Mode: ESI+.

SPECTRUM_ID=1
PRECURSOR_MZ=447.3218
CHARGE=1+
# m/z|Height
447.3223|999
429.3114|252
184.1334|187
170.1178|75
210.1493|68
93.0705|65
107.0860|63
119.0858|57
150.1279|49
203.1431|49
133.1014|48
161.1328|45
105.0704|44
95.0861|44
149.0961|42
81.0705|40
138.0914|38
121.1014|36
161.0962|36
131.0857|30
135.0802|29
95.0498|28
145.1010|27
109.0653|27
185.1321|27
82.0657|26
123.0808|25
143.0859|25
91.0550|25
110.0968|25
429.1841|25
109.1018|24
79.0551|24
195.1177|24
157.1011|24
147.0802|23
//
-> Ion formula C26H43N2O4+; adduct and structure open. Retention time: 459 s.
Assigned peaks: 79.0551: C6H7+ | 81.0705: C6H9+ | 82.0657: C5H8N+ | 91.0550: C7H7+ | 93.0705: C7H9+ | 95.0498: C6H7O+ | 95.0861: C7H11+ | 105.0704: C8H9+ | 107.0860: C8H11+ | 109.0653: C7H9O+ | 109.1018: C8H13+ | 110.0968: C7H12N+ | 119.0858: C9H11+ | 121.1014: C9H13+ | 123.0808: C8H11O+ | 131.0857: C10H11+ | 133.1014: C10H13+ | 135.0802: C9H11O+ | 138.0914: C8H12NO+ | 143.0859: C11H11+ | 145.1010: C11H13+ | 147.0802: C10H11O+ | 149.0961: C10H13O+ | 150.1279: C10H16N+ | 157.1011: C12H13+ | 161.0962: C11H13O+ | 161.1328: C12H17+ | 170.1178: C9H16NO2+ | 184.1334: C10H18NO2+ | 185.1321: C14H17+ | 195.1177: C15H15+ | 203.1431: C14H19O+ | 210.1493: C12H20NO2+ | 429.3114: C26H41N2O3+ (loss of H2O) | 447.3223: precursor

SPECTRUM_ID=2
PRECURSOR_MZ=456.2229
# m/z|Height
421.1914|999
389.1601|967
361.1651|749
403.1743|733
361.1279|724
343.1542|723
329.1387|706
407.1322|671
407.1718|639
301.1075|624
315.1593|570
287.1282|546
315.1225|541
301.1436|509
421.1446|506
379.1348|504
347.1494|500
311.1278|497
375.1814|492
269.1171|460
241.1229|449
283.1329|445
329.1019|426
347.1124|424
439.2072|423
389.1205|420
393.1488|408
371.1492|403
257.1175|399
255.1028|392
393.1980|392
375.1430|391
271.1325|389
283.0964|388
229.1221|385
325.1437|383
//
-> Unknown. Retention time: 411 s.

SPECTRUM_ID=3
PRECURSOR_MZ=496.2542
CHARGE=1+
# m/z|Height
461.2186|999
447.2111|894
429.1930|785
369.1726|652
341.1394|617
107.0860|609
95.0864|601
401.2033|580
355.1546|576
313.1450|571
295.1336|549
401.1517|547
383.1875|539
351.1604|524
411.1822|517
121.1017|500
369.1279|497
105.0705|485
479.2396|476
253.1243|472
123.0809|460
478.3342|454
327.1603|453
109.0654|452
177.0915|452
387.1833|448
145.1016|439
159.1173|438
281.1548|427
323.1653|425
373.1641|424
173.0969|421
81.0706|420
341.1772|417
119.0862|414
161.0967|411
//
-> C25H38NO9+; most likely C25H34O9 as [M+NH4]+. No structure assigned. Retention time: 517 s.
Assigned peaks: 81.0706: C6H9+ | 95.0864: C7H11+ | 105.0705: C8H9+ | 107.0860: C8H11+ | 109.0654: C7H9O+ | 119.0862: C9H11+ | 121.1017: C9H13+ | 123.0809: C8H11O+ | 145.1016: C11H13+ | 159.1173: C12H15+ | 161.0967: C11H13O+ | 173.0969: C12H13O+ | 177.0915: C11H13O2+ | 351.1604: C22H23O4+ | 383.1875: C23H27O5+ | 411.1822: C24H27O6+ (loss of CH11NO3) | 429.1930: C24H29O7+ (loss of CH9NO2) | 461.2186: C25H33O8+ (loss of H2O + NH3)

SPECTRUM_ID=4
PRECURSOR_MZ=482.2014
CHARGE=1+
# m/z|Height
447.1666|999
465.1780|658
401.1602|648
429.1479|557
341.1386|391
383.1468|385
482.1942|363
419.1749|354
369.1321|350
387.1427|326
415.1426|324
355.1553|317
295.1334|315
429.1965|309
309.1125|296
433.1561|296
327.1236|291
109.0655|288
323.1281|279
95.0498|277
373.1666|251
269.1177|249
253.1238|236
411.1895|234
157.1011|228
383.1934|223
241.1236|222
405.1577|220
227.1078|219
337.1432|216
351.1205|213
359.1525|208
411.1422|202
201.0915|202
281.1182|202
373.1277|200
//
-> Ion formula C23H32NO10+; adduct and structure open. Retention time: 313 s.
Assigned peaks: 95.0498: C6H7O+ | 109.0655: C7H9O+ | 157.1011: C12H13+ | 201.0915: C13H13O2+ | 227.1078: C15H15O2+ | 241.1236: C16H17O2+ | 253.1238: C17H17O2+ | 269.1177: C17H17O3+ | 323.1281: C20H19O4+ | 341.1386: C20H21O5+ | 355.1553: C21H23O5+ | 373.1666: C21H25O6+ | 401.1602: C22H25O7+ (loss of CH7NO3) | 411.1895: C20H29NO8+• | 447.1666: C23H27O9+ (loss of H2O + NH3) | 465.1780: C23H29O10+ (loss of NH3)

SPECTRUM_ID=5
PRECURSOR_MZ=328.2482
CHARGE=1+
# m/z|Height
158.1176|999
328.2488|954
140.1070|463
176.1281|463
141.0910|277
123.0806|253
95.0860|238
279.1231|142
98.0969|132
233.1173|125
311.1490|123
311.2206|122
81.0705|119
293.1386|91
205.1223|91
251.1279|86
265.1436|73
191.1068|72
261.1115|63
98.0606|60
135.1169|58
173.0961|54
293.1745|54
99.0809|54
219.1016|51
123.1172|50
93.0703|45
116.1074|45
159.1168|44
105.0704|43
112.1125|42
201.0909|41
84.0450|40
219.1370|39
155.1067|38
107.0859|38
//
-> Ion formula C18H34NO4+; adduct and structure open. Retention time: 474 s.
Assigned peaks: 81.0705: C6H9+ | 93.0703: C7H9+ | 95.0860: C7H11+ | 98.0606: C5H8NO+ | 98.0969: C6H12N+ | 99.0809: C6H11O+ | 105.0704: C8H9+ | 112.1125: C7H14N+ | 116.1074: C6H14NO+ | 123.0806: C8H11O+ | 123.1172: C9H15+ | 135.1169: C10H15+ | 140.1070: C8H14NO+ | 141.0910: C8H13O2+ | 158.1176: C8H16NO2+ | 159.1168: C12H15+ | 173.0961: C12H13O+ | 176.1281: C8H18NO3+ | 328.2488: precursor

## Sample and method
Source given for the study: environmental samples
Acquired on: Q Exactive
Preparation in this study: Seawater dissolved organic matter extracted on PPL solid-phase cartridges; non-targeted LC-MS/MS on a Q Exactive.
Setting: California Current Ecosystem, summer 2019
Extract: PPL solid-phase extraction
Material: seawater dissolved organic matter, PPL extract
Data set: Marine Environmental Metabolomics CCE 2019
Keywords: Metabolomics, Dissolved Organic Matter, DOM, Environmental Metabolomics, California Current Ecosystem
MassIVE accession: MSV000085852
